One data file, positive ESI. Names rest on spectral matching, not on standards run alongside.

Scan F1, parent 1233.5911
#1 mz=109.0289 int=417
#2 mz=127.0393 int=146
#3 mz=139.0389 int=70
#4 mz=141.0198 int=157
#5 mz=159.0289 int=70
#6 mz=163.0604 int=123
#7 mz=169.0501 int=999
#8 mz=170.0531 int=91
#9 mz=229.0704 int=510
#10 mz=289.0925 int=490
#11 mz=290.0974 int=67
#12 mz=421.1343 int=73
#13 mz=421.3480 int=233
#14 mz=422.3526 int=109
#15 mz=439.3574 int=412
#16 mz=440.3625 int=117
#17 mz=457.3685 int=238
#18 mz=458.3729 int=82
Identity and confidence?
Ion formula C59H93O27+; adduct and structure open. Likely class: Organooxygen compounds. (p = 0.97). It comes off at 4.8 min.
Assigned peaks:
  109.0289: C6H5O2+
  127.0393: C6H7O3+
  139.0389: C7H7O3+
  159.0289: C6H7O5+
  163.0604: C6H11O5+
  169.0501: C8H9O4+
  229.0704: C10H13O6+
  289.0925: C12H17O8+
  421.1343: C17H25O12+
  421.3480: C30H45O+
  439.3574: C30H47O2+
  457.3685: C30H49O3+

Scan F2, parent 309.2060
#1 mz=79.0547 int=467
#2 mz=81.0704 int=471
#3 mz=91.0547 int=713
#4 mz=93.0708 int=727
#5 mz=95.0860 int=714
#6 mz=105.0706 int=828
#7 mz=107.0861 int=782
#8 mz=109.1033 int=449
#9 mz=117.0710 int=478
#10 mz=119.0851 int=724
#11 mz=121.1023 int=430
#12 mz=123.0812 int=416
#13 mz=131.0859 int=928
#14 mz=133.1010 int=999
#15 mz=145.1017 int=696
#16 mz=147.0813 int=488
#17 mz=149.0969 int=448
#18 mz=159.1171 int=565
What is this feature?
Ion formula C18H29O4+; adduct and structure open. (p = 1.00). It comes off at 4.9 min.
Assigned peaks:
  79.0547: C6H7+
  81.0704: C6H9+
  91.0547: C7H7+
  93.0708: C7H9+
  95.0860: C7H11+
  105.0706: C8H9+
  107.0861: C8H11+
  117.0710: C9H9+
  119.0851: C9H11+
  121.1023: C9H13+
  123.0812: C8H11O+
  131.0859: C10H11+
  133.1010: C10H13+
  145.1017: C11H13+
  147.0813: C10H11O+
  149.0969: C10H13O+
  159.1171: C12H15+

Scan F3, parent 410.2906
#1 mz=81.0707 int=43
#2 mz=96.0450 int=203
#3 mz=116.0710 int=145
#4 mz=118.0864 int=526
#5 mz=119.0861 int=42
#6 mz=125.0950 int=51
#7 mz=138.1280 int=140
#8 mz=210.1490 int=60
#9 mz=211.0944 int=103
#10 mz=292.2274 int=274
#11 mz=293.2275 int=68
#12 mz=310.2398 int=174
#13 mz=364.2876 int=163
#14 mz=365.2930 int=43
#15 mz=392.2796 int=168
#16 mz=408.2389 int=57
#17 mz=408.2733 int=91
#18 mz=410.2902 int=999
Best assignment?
C23H40NO5+; most likely C23H39NO5 as [M+H]+. No structure assigned. (p = 0.92). It comes off at 4.9 min.
Assigned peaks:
  81.0707: C6H9+
  96.0450: C5H6NO+
  116.0710: C5H10NO2+
  118.0864: C5H12NO2+
  119.0861: C9H11+
  138.1280: C9H16N+
  210.1490: C12H20NO2+
  292.2274: C18H30NO2+
  293.2275: C22H29+
  392.2796: C23H38NO4+ loss of H2O
  410.2902: precursor

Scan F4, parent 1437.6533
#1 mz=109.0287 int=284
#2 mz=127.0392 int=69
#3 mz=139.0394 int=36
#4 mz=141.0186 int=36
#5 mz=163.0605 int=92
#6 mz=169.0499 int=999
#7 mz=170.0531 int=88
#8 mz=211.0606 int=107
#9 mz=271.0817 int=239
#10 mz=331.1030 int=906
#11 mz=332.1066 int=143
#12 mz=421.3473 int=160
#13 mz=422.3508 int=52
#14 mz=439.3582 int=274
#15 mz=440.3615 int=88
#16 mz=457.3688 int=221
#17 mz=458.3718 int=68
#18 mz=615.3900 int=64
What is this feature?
[M+H]+ of C67H104O33. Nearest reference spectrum soyasaponin Ab, CC(=O)OCC1OC(OC2C(O)COC(OC3C(O)C(C)(C)CC4C5=CCC6C7(C)CCC(OC8OC(C(=O)O)C(O)C(O)C8OC8OC(CO)C(O)C(O)C8OC8OC(CO)C(O)C(O)C8O)C(C)(CO)C7CCC6(C)C5(C)CCC43C)C2O)C(OC(C)=O)C(OC(C)=O)C1OC(C)=O; the fit is partial, so an isomer is as likely. Belongs to Lipids and lipid-like molecules / Prenol lipids. It comes off at 4.9 min.

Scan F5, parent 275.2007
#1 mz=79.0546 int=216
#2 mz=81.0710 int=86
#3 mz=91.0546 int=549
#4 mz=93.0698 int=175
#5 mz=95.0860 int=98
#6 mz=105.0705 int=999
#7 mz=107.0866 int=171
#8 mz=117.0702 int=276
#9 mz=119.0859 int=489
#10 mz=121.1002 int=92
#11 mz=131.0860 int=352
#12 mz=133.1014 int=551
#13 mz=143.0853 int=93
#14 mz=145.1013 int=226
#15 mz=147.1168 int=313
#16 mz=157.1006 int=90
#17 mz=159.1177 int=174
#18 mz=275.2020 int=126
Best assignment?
Ion formula C18H27O2+; adduct and structure open. Likely class: Fatty Acyls. (p = 1.00). It comes off at 5.1 min.
Assigned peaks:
  79.0546: C6H7+
  81.0710: C6H9+
  91.0546: C7H7+
  93.0698: C7H9+
  95.0860: C7H11+
  105.0705: C8H9+
  107.0866: C8H11+
  117.0702: C9H9+
  119.0859: C9H11+
  131.0860: C10H11+
  133.1014: C10H13+
  143.0853: C11H11+
  145.1013: C11H13+
  147.1168: C11H15+
  157.1006: C12H13+
  159.1177: C12H15+
  275.2020: precursor

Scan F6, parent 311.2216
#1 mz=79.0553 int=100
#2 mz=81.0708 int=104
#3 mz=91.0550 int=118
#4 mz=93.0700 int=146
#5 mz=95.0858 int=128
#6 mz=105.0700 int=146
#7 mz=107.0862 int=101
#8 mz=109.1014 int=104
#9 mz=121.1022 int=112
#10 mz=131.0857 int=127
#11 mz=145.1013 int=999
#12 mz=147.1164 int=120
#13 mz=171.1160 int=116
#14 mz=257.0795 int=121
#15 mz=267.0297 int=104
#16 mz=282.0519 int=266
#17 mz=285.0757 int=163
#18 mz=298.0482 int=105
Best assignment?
Ion formula C18H31O4+; adduct and structure open. (p = 0.99). It comes off at 5.1 min.
Assigned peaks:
  79.0553: C6H7+
  81.0708: C6H9+
  91.0550: C7H7+
  93.0700: C7H9+
  95.0858: C7H11+
  105.0700: C8H9+
  107.0862: C8H11+
  109.1014: C8H13+
  121.1022: C9H13+
  131.0857: C10H11+
  145.1013: C11H13+
  147.1164: C11H15+

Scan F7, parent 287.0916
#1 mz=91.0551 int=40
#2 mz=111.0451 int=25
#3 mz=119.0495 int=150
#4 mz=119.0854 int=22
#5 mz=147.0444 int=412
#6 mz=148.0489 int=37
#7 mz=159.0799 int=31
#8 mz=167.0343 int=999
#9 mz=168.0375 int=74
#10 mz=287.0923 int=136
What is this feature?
[M+H]+, C16H14O5, COc1cc(O)c2c(c1)OC(c1ccc(O)cc1)CC2=O, Sakuranetin [level 2] No standard was run, so an isomer is possible. (Flavonoids). It comes off at 5.2 min.
Assigned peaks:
  91.0551: C7H7+ benzyl/tropylium
  111.0451: C6H7O2+
  119.0495: C8H7O+
  147.0444: C9H7O2+
  167.0343: C8H7O4+
  287.0923: precursor

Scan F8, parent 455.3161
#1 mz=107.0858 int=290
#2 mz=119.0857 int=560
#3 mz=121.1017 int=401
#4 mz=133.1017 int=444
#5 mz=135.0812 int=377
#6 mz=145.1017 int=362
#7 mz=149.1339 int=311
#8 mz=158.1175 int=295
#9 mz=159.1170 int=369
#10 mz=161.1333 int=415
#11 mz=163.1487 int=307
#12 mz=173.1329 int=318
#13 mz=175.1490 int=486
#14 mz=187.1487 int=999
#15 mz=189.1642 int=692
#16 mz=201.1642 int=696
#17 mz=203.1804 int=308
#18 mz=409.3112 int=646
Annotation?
Ion formula C29H43O4+; adduct and structure open. (p = 1.00). It comes off at 5.2 min.
Assigned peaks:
  107.0858: C8H11+
  119.0857: C9H11+
  121.1017: C9H13+
  133.1017: C10H13+
  135.0812: C9H11O+
  145.1017: C11H13+
  149.1339: C11H17+
  159.1170: C12H15+
  161.1333: C12H17+
  163.1487: C12H19+
  173.1329: C13H17+
  175.1490: C13H19+
  187.1487: C14H19+
  189.1642: C14H21+
  201.1642: C15H21+
  203.1804: C15H23+
  409.3112: C28H41O2+ loss of CH2O2

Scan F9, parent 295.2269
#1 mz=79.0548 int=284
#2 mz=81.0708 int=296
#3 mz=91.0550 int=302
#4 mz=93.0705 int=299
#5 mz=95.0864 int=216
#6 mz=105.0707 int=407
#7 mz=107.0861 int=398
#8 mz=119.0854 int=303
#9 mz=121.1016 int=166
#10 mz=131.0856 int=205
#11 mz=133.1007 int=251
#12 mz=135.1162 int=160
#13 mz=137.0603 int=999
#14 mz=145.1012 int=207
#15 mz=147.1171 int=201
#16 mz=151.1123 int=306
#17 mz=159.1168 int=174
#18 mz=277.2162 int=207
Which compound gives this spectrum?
Ion formula C18H31O3+; adduct and structure open. (p = 1.00). It comes off at 5.3 min.
Assigned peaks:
  79.0548: C6H7+
  81.0708: C6H9+
  91.0550: C7H7+
  93.0705: C7H9+
  95.0864: C7H11+
  105.0707: C8H9+
  107.0861: C8H11+
  119.0854: C9H11+
  121.1016: C9H13+
  131.0856: C10H11+
  133.1007: C10H13+
  135.1162: C10H15+
  137.0603: C8H9O2+
  145.1012: C11H13+
  147.1171: C11H15+
  151.1123: C10H15O+
  159.1168: C12H15+
  277.2162: C18H29O2+ loss of H2O

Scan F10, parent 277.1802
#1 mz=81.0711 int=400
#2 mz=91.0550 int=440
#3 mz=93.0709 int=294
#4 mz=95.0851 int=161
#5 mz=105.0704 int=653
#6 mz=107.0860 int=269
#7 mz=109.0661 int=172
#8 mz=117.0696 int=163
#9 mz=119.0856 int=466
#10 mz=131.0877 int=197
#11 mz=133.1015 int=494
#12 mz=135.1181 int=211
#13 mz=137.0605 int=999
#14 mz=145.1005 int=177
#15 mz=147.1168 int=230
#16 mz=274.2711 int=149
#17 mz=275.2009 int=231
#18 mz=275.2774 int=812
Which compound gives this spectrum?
Ion formula C17H25O3+; adduct and structure open. (p = 1.00). It comes off at 5.3 min.
Assigned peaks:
  91.0550: C7H7+
  93.0709: C7H9+
  95.0851: C7H11+
  105.0704: C8H9+
  107.0860: C8H11+
  117.0696: C9H9+
  119.0856: C9H11+
  133.1015: C10H13+
  135.1181: C10H15+
  137.0605: C8H9O2+
  147.1168: C11H15+

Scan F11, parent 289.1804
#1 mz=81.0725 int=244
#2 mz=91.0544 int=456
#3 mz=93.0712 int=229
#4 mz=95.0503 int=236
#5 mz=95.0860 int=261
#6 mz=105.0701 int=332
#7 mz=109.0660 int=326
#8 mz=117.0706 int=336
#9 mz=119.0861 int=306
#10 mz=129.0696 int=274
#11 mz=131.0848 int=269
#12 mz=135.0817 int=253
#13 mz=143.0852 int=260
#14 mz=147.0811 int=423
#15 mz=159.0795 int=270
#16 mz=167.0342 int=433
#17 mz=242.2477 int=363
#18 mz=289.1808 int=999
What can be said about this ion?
Ion formula C18H25O3+; adduct and structure open. (p = 0.94). It comes off at 5.4 min.
Assigned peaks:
  91.0544: C7H7+
  95.0503: C6H7O+
  95.0860: C7H11+
  105.0701: C8H9+
  109.0660: C7H9O+
  117.0706: C9H9+
  119.0861: C9H11+
  129.0696: C10H9+
  135.0817: C9H11O+
  143.0852: C11H11+
  147.0811: C10H11O+
  289.1808: precursor

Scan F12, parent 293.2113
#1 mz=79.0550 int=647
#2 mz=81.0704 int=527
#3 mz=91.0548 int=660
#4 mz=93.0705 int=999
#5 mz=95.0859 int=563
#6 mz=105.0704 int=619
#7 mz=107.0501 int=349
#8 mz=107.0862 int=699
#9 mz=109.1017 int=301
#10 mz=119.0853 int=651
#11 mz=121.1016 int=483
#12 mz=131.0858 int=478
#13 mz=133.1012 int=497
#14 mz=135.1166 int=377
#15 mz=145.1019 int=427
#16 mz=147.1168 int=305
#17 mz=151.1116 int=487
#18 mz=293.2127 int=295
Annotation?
Ion formula C18H29O3+; adduct and structure open. (p = 1.00). It comes off at 5.5 min.
Assigned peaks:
  79.0550: C6H7+
  81.0704: C6H9+
  91.0548: C7H7+
  93.0705: C7H9+
  95.0859: C7H11+
  105.0704: C8H9+
  107.0501: C7H7O+
  107.0862: C8H11+
  109.1017: C8H13+
  119.0853: C9H11+
  121.1016: C9H13+
  131.0858: C10H11+
  133.1012: C10H13+
  135.1166: C10H15+
  145.1019: C11H13+
  147.1168: C11H15+
  151.1116: C10H15O+
  293.2127: precursor

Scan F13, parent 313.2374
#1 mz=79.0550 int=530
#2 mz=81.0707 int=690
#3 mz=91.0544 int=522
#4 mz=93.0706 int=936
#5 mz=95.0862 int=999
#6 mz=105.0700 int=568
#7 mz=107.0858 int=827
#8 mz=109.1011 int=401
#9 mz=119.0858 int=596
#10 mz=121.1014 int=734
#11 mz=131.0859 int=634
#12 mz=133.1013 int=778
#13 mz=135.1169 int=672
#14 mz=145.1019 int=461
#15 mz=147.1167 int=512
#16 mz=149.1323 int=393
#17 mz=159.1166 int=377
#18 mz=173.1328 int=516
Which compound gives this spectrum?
Ion formula C18H33O4+; adduct and structure open. (p = 1.00). It comes off at 5.5 min.
Assigned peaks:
  79.0550: C6H7+
  81.0707: C6H9+
  91.0544: C7H7+
  93.0706: C7H9+
  95.0862: C7H11+
  105.0700: C8H9+
  107.0858: C8H11+
  109.1011: C8H13+
  119.0858: C9H11+
  121.1014: C9H13+
  131.0859: C10H11+
  133.1013: C10H13+
  135.1169: C10H15+
  145.1019: C11H13+
  147.1167: C11H15+
  149.1323: C11H17+
  159.1166: C12H15+

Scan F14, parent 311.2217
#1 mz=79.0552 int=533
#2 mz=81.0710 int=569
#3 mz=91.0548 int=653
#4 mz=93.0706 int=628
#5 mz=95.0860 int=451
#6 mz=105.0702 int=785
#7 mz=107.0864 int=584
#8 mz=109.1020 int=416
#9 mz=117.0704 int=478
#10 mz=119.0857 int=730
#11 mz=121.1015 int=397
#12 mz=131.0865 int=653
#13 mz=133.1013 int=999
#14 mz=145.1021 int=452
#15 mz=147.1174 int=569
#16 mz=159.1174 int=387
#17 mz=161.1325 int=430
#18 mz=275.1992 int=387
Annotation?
Ion formula C18H31O4+; adduct and structure open. (p = 1.00). It comes off at 5.6 min.
Assigned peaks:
  79.0552: C6H7+
  81.0710: C6H9+
  91.0548: C7H7+
  93.0706: C7H9+
  95.0860: C7H11+
  105.0702: C8H9+
  107.0864: C8H11+
  109.1020: C8H13+
  117.0704: C9H9+
  119.0857: C9H11+
  121.1015: C9H13+
  131.0865: C10H11+
  133.1013: C10H13+
  145.1021: C11H13+
  147.1174: C11H15+
  159.1174: C12H15+
  161.1325: C12H17+

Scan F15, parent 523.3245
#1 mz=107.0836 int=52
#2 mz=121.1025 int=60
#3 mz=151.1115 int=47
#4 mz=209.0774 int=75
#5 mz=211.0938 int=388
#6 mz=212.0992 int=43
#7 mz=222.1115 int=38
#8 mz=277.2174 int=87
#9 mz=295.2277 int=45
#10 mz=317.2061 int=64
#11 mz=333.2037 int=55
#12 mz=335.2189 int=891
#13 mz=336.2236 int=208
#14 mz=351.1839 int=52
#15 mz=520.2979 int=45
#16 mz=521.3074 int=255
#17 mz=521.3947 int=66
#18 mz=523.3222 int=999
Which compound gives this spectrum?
Not annotated. It comes off at 5.7 min.

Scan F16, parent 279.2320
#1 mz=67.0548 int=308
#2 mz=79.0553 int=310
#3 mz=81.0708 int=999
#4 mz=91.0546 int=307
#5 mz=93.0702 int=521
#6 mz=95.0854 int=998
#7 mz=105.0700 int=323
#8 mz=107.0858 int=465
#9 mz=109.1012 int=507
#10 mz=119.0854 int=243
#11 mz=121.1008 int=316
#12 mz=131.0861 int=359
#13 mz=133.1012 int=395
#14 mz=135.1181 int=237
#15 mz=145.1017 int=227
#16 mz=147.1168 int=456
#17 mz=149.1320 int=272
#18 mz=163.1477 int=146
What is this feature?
Ion formula C18H31O2+; adduct and structure open. Likely class: Fatty Acyls. (p = 1.00). It comes off at 5.8 min.
Assigned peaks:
  67.0548: C5H7+
  79.0553: C6H7+
  81.0708: C6H9+
  91.0546: C7H7+
  93.0702: C7H9+
  95.0854: C7H11+
  105.0700: C8H9+
  107.0858: C8H11+
  109.1012: C8H13+
  119.0854: C9H11+
  121.1008: C9H13+
  131.0861: C10H11+
  133.1012: C10H13+
  135.1181: C10H15+
  145.1017: C11H13+
  147.1168: C11H15+
  149.1320: C11H17+
  163.1477: C12H19+

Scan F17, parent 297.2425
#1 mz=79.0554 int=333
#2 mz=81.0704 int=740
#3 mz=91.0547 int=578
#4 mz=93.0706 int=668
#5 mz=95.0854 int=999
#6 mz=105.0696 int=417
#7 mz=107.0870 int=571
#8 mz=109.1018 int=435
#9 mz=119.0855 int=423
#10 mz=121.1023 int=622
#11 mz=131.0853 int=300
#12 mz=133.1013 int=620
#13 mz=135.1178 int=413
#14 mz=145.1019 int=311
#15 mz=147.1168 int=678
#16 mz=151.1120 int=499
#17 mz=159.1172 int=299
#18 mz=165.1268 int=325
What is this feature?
Ion formula C18H33O3+; adduct and structure open. (p = 1.00). It comes off at 5.8 min.
Assigned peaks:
  79.0554: C6H7+
  81.0704: C6H9+
  91.0547: C7H7+
  93.0706: C7H9+
  95.0854: C7H11+
  105.0696: C8H9+
  109.1018: C8H13+
  119.0855: C9H11+
  121.1023: C9H13+
  131.0853: C10H11+
  133.1013: C10H13+
  135.1178: C10H15+
  145.1019: C11H13+
  147.1168: C11H15+
  151.1120: C10H15O+
  159.1172: C12H15+

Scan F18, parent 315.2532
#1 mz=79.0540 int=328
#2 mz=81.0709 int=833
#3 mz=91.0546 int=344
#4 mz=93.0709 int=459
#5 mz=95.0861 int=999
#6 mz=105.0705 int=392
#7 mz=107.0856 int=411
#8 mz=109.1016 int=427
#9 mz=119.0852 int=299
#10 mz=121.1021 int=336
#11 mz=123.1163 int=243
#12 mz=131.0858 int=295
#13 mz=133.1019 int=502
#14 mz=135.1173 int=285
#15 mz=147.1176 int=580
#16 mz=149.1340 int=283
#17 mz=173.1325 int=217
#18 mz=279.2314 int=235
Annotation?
C18H35O4+; most likely C18H34O4 as [M+H]+. No structure assigned. (p = 0.92). It comes off at 5.8 min.
Assigned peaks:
  79.0540: C6H7+
  81.0709: C6H9+
  91.0546: C7H7+
  93.0709: C7H9+
  95.0861: C7H11+
  105.0705: C8H9+
  107.0856: C8H11+
  109.1016: C8H13+
  119.0852: C9H11+
  121.1021: C9H13+
  123.1163: C9H15+
  131.0858: C10H11+
  133.1019: C10H13+
  135.1173: C10H15+
  147.1176: C11H15+
  173.1325: C13H17+

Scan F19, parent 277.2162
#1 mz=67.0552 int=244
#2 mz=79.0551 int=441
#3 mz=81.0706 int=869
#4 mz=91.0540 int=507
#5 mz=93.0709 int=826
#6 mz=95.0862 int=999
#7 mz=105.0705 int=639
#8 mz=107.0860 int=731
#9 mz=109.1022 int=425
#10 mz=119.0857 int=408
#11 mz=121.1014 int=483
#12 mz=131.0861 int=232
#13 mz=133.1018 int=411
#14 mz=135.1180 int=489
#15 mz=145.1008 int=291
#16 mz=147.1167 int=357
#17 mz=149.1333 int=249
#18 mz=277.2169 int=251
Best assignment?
Ion formula C18H29O2+; adduct and structure open. (p = 1.00). It comes off at 5.9 min.
Assigned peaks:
  67.0552: C5H7+
  79.0551: C6H7+
  81.0706: C6H9+
  91.0540: C7H7+
  93.0709: C7H9+
  95.0862: C7H11+
  105.0705: C8H9+
  107.0860: C8H11+
  109.1022: C8H13+
  119.0857: C9H11+
  121.1014: C9H13+
  131.0861: C10H11+
  133.1018: C10H13+
  135.1180: C10H15+
  145.1008: C11H13+
  147.1167: C11H15+
  149.1333: C11H17+
  277.2169: precursor

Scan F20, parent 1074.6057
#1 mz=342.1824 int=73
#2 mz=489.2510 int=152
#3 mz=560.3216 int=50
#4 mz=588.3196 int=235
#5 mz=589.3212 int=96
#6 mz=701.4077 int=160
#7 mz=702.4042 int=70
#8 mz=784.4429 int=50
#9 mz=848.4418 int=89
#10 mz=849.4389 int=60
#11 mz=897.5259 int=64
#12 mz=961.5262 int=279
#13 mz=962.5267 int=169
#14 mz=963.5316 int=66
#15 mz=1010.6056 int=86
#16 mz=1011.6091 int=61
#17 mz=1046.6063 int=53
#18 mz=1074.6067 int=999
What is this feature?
C56H84N9O10S+; most likely C56H83N9O10S as [M+H]+. No structure assigned. Likely class: Carboxylic acids and derivatives. (p = 0.98). It comes off at 6.0 min.
Assigned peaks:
  849.4389: C47H65N2O10S+
  1011.6091: C56H81N7O10+•
  1074.6067: precursor
Possible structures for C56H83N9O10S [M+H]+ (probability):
  CCC(C)C1N=C(O)C(CC(C)C)N=C(O)C(CC[S+](C)[O-])N=C(O)C(C(C)CC)N=C(O)C(C(C)C)N=C(O)C(Cc2ccccc2)N=C(O)C(Cc2ccccc2)N=C(O)C2CCCN2C(=O)C2CCCN2C1=O: 0.49
  Cyclolinopeptide C, CCC(C)C1NC(=O)C(CC[S+](C)[O-])NC(=O)C(C(C)CC)NC(=O)C(C(C)C)NC(=O)C(Cc2ccccc2)NC(=O)C(Cc2ccccc2)NC(=O)C2CCCN2C(=O)C2CCCN2C(=O)C(C(C)CC)NC1=O: 0.18
  none of these: 0.33

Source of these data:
Source given for the study: Rhinoceros
Instrument: maXis
Preparation in this study: Serum extracted with methanol; C18 reversed-phase UHPLC on Bruker maXis Q-TOF, positive mode LC-MS/MS.
Data set: SD Zoo - Rhino serum - 2020
